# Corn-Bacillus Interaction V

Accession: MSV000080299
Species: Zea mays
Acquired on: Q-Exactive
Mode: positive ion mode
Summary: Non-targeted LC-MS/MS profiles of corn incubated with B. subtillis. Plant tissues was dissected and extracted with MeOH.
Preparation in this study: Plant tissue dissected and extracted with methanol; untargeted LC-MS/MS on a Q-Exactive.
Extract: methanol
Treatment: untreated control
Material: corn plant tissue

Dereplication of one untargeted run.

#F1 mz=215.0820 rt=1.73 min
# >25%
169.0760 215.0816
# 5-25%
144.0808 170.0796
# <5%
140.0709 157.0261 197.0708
Likely formula C12H10N2O2 ([M+H]+, ion C12H11N2O2+).
Possible structures for C12H10N2O2 [M+H]+ (probability): 0.30 2,9-dihydro-1H-pyrido[3,4-b]indole-3-carboxylic acid, O=C(O)C1=Cc2c([nH]c3ccccc23)CN1 | 0.05 4,9-dihydro-3H-pyrido[3,4-b]indole-1-carboxylic acid, O=C(O)C1=NCCc2c1[nH]c1ccccc21 (in silico) | 0.65 not listed
Peak formulas, by exact mass: 144.0808 = C10H10N+ | 169.0760 = C11H9N2+ | 215.0816 = precursor

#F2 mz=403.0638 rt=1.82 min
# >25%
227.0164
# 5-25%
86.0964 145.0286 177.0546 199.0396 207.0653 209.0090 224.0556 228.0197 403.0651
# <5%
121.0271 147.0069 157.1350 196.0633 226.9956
Likely formula C17H16O10 ([M+Na]+, ion C17H16NaO10+).
Peak formulas, by exact mass: 145.0286 = C9H5O2+ | 177.0546 = C10H9O3+ | 199.0396 = C12H7O3+ | 207.0653 = C11H11O4+ | 209.0090 = C9H5O6+ | 227.0164 = C7H8NaO7+ | 403.0651 = precursor

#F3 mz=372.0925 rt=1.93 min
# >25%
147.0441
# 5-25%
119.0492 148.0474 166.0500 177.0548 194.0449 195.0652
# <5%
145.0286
Tentative composition C15H18NO10+.
Peak formulas, by exact mass: 119.0492 = C8H7O+ | 147.0441 = C9H7O2+ | 166.0500 = C8H8NO3+ | 177.0548 = C10H9O3+ | 194.0449 = C9H8NO4+ | 195.0652 = C10H11O4+

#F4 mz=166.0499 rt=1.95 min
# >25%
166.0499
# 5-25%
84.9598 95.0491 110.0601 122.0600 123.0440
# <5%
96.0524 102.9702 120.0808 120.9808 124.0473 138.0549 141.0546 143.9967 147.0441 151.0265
The ion is C8H8NO3+. Likely class: Benzoxazoles. May be an in-source fragment.
Peak formulas, by exact mass: 95.0491 = C6H7O+ | 110.0601 = C6H8NO+ | 122.0600 = C7H8NO+ | 123.0440 = C7H7O2+ | 138.0549 = C7H8NO2+ | 151.0265 = C7H5NO3+• | 166.0499 = precursor

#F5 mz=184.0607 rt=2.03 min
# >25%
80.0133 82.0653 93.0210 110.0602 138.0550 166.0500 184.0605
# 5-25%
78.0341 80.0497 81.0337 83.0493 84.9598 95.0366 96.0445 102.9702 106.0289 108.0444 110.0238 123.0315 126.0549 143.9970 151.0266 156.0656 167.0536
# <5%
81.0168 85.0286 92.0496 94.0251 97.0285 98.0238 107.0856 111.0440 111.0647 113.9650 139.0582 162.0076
Likely formula C8H9NO4 ([M+H]+, ion C8H10NO4+).
Possible structures for C8H9NO4 [M+H]+ (probability): 0.10 3,6-dimethoxypyridine-2-carboxylic acid, COc1ccc(OC)c(C(=O)O)n1 | 0.03 5,6-dimethoxypyridine-2-carboxylic acid, COc1ccc(C(=O)O)nc1OC | 0.87 not listed
Peak formulas, by exact mass: 78.0341 = C5H4N+ | 80.0133 = C4H2NO+ | 80.0497 = C5H6N+ | 81.0337 = C5H5O+ | 82.0653 = C5H8N+ | 83.0493 = C5H7O+ | 85.0286 = C4H5O2+ | 92.0496 = C6H6N+ | 93.0210 = C5H3NO+• | 95.0366 = C5H5NO+• | 96.0445 = C5H6NO+ | 97.0285 = C5H5O2+ | 98.0238 = C4H4NO2+ | 106.0289 = C6H4NO+ | 108.0444 = C6H6NO+ | 110.0238 = C5H4NO2+ | 110.0602 = C6H8NO+ | 111.0440 = C6H7O2+ | 123.0315 = C6H5NO2+• | 126.0549 = C6H8NO2+ | 138.0550 = C7H8NO2+ | 151.0266 = C7H5NO3+• | 156.0656 = C7H10NO3+ | 166.0500 = C8H8NO3+ | 184.0605 = precursor

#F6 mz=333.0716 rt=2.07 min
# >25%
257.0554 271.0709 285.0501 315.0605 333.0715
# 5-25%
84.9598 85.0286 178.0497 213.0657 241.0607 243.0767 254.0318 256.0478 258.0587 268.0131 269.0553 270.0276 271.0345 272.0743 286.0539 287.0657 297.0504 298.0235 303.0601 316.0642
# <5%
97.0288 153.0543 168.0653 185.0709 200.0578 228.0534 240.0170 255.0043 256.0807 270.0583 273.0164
Likely formula C15H12N2O7 ([M+H]+, ion C15H13N2O7+).
Peak formulas, by exact mass: 85.0286 = C4H5O2+ | 97.0288 = C5H5O2+ | 153.0543 = C8H9O3+ | 178.0497 = C9H8NO3+ | 213.0657 = C12H9N2O2+ | 241.0607 = C13H9N2O3+ | 243.0767 = C13H11N2O3+ | 256.0478 = C13H8N2O4+• | 257.0554 = C13H9N2O4+ | 269.0553 = C14H9N2O4+ | 271.0345 = C13H7N2O5+ | 271.0709 = C14H11N2O4+ | 285.0501 = C14H9N2O5+ | 287.0657 = C14H11N2O5+ | 297.0504 = C15H9N2O5+ | 303.0601 = C14H11N2O6+ | 315.0605 = C15H11N2O6+ | 333.0715 = precursor

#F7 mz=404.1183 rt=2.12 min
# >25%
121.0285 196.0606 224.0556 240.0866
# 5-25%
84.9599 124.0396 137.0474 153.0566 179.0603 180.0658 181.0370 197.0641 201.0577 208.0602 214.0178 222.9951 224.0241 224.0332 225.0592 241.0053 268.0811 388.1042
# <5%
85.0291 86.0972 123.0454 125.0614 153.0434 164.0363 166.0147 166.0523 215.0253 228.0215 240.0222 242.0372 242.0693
Likely formula C16H21NO11 ([M+H]+, ion C16H22NO11+).
Possible structures for C16H21NO11 [M+H]+ (probability): 0.33 COc1ccc2c(c1OC)OC(OC1OC(CO)C(O)C(O)C1O)C(=O)N2O | 0.67 not listed
Peak formulas, by exact mass: 86.0972 = C5H12N+ | 121.0285 = C7H5O2+ | 124.0396 = C6H6NO2+ | 137.0474 = C7H7NO2+• | 153.0566 = C11H7N+• | 180.0658 = C9H10NO3+ | 181.0370 = C8H7NO4+• | 196.0606 = C9H10NO4+ | 208.0602 = C10H10NO4+ | 224.0556 = C10H10NO5+ | 240.0866 = C11H14NO5+ | 268.0811 = C12H14NO6+

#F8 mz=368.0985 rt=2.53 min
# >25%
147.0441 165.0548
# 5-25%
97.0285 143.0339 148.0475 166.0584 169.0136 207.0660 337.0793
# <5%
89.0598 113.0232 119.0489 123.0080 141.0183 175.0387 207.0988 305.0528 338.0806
Likely formula C16H14O9 ([M+NH4]+, ion C16H18NO9+).
Peak formulas, by exact mass: 97.0285 = C5H5O2+ | 113.0232 = C5H5O3+ | 119.0489 = C8H7O+ | 141.0183 = C6H5O4+ | 143.0339 = C6H7O4+ | 147.0441 = C9H7O2+ | 165.0548 = C9H9O3+ | 169.0136 = C7H5O5+ | 175.0387 = C10H7O3+ | 207.0660 = C11H11O4+ | 337.0793 = C15H15NO8+•

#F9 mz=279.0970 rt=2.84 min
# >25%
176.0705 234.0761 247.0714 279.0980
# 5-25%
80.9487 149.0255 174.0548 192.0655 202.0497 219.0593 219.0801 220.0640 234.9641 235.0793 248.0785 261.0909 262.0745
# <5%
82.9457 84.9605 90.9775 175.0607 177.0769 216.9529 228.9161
The ion is C13H15N2O5+.
Peak formulas, by exact mass: 174.0548 = C10H8NO2+ | 176.0705 = C10H10NO2+ | 192.0655 = C10H10NO3+ | 202.0497 = C11H8NO3+ | 234.0761 = C12H12NO4+ | 247.0714 = C12H11N2O4+ | 248.0785 = C12H12N2O4+• | 279.0980 = precursor

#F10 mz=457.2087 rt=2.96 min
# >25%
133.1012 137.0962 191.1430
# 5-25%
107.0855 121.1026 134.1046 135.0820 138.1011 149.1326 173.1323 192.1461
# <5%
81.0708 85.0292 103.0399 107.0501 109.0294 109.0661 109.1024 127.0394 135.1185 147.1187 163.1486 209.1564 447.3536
Likely formula C22H32O10 ([M+H]+, ion C22H33O10+). Likely class: Fatty Acyls.
Possible structures for C22H32O10 [M+H]+ (probability): 0.21 CC1=CC(=O)CC(C)(C)C1C=CC(C)OC1OC(COC(=O)CC(=O)O)C(O)C(O)C1O (in silico) | 0.79 not listed
Peak formulas, by exact mass: 107.0855 = C8H11+ | 127.0394 = C6H7O3+ | 133.1012 = C10H13+ | 137.0962 = C9H13O+ | 149.1326 = C11H17+ | 163.1486 = C12H19+ | 173.1323 = C13H17+ | 191.1430 = C13H19O+

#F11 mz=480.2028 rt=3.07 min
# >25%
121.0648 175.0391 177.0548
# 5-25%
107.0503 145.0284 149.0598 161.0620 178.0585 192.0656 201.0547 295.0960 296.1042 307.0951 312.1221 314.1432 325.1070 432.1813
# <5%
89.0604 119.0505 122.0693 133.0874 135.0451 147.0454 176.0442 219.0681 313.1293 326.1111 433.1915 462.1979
Likely formula C27H29NO7 ([M+H]+, ion C27H30NO7+).
Possible structures for C27H29NO7 [M+H]+ (probability): 0.16 COc1cc(C=CC(=O)NCCc2ccc(O)cc2)ccc1OC(CO)C(O)c1ccc(O)cc1 (in silico) | 0.84 not listed
Peak formulas, by exact mass: 121.0648 = C8H9O+ | 145.0284 = C9H5O2+ | 149.0598 = C9H9O2+ | 175.0391 = C10H7O3+ | 177.0548 = C10H9O3+ | 192.0656 = C10H10NO3+ | 201.0547 = C12H9O3+ | 295.0960 = C18H15O4+ | 307.0951 = C19H15O4+ | 312.1221 = C18H18NO4+ | 313.1293 = C15H21O7+ | 325.1070 = C19H17O5+ | 432.1813 = C26H26NO5+

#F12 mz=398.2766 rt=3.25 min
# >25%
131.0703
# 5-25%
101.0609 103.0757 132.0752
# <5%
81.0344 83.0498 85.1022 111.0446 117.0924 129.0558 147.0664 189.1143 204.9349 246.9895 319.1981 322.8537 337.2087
Likely formula C18H36O8 ([M+NH4]+, ion C18H40NO8+). Likely class: Organooxygen compounds.
Possible structures for C18H36O8 [M+NH4]+ (probability): 0.14 CC(O)COC(C)COC(C)COC(C)COC(C)COC(C)C(=O)O (in silico) | 0.05 CC(O)COC(C)COC(C)COC(C)C(=O)OC(C)COC(C)CO | 0.81 not listed
Peak formulas, by exact mass: 103.0757 = C5H11O2+ | 111.0446 = C6H7O2+ | 131.0703 = C6H11O3+

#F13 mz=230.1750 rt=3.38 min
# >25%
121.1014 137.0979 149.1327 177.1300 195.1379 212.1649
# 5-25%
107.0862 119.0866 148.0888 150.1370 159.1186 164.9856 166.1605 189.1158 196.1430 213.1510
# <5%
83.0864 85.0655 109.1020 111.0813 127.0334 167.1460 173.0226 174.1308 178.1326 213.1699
The ion is C12H24NO3+. This ion alone may not settle the call.
Peak formulas, by exact mass: 107.0862 = C8H11+ | 109.1020 = C8H13+ | 111.0813 = C7H11O+ | 121.1014 = C9H13+ | 149.1327 = C11H17+ | 195.1379 = C12H19O2+ | 212.1649 = C12H22NO2+

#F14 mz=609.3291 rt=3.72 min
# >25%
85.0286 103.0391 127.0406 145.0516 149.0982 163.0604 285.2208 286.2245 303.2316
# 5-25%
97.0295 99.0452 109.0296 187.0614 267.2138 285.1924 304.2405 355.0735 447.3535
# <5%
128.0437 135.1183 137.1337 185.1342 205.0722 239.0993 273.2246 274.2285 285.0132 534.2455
The ion is C32H49O11+.
Peak formulas, by exact mass: 85.0286 = C4H5O2+ | 103.0391 = C4H7O3+ | 163.0604 = C6H11O5+ | 285.2208 = C20H29O+ | 303.2316 = C20H31O2+ | 304.2405 = C20H32O2+•

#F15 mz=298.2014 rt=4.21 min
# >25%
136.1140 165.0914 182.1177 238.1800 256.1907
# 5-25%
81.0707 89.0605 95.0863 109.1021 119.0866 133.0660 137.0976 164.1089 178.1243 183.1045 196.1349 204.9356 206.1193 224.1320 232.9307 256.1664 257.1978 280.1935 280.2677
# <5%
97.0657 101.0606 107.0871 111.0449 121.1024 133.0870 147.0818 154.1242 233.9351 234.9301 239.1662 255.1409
Tentative composition C16H28NO4+.
Peak formulas, by exact mass: 81.0707 = C6H9+ | 95.0863 = C7H11+ | 97.0657 = C6H9O+ | 101.0606 = C5H9O2+ | 109.1021 = C8H13+ | 111.0449 = C6H7O2+ | 119.0866 = C9H11+ | 165.0914 = C10H13O2+ | 182.1177 = C10H16NO2+ | 238.1800 = C14H24NO2+ | 256.1907 = C14H26NO3+

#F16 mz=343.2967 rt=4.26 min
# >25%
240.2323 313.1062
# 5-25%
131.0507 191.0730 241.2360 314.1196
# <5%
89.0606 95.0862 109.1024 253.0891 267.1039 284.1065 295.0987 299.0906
The ion is C19H39N2O3+. Likely class: Carboxylic acids and derivatives.
Peak formulas, by exact mass: 240.2323 = C15H30NO+

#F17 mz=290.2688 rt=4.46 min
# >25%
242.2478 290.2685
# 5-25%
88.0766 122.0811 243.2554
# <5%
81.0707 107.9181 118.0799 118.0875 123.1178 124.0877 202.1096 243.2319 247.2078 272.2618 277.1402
The ion is C16H36NO3+. Likely class: Organonitrogen compounds.
Peak formulas, by exact mass: 81.0707 = C6H9+ | 88.0766 = C4H10NO+ | 122.0811 = C4H12NO3+ | 242.2478 = C15H32NO+ | 290.2685 = precursor

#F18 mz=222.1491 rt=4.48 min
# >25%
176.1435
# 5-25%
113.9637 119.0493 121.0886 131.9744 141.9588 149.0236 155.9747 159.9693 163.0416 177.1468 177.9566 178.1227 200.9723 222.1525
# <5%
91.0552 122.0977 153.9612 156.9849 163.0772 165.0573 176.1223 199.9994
The ion is C13H20NO2+. Likely class: Carboxylic acids and derivatives.
Peak formulas, by exact mass: 119.0493 = C8H7O+ | 121.0886 = C8H11N+• | 176.1435 = C12H18N+ | 178.1227 = C11H16NO+
